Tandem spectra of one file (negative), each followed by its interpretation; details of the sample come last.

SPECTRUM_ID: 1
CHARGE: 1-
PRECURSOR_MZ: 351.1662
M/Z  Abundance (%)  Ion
59.014  100  C2H3O2-
71.014  3
74.991  4
87.009  3
93.035  2
99.045  10  C5H7O2-
101.025  2
133.030  4
136.992  3
173.046  2
191.057  3
193.124  3
211.134  8  C12H19O3-
215.112  3
227.112  4
229.145  3
245.121  15
263.132  8
269.104  2
END
The ion is C15H27O9-. CE 27.5.

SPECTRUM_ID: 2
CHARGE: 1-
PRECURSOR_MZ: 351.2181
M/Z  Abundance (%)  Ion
59.014  4  C2H3O2-
215.144  2
287.165  2
289.182  2
291.197  10  C18H27O3-
293.213  2
303.197  68  C19H27O3-
304.200  9
321.207  100  C19H29O4-
322.211  12
333.207  4
351.218  31  C20H31O5- precursor
END
Likely formula C20H32O5 ([M-H]-, ion C20H31O5-). CE 27.5.

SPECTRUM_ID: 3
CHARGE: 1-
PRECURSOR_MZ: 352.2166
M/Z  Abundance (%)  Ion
59.014  3
70.045  3
79.957  10
95.952  7
96.960  99  HO4S-
135.045  5  C8H7O2-
152.002  4  C3H6NO4S-
191.056  2
308.190  4
352.216  100  C16H34NO5S- precursor
END
Likely formula C16H35NO5S ([M-H]-, ion C16H34NO5S-). Class: Organic sulfuric acids and derivatives. CE 27.5.
Chance of each structure for C16H35NO5S [M-H]-: CCCCCCCCCCCCN(CCO)CCOS(=O)(=O)O (in silico) (0.20); not listed (0.80)

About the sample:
Organism listed for the study: Juncus setchuensis
Acquired on: Q Exactive
Title: Reference metabolome of Juncus setchuensis, several tissues, redundant spectra removed
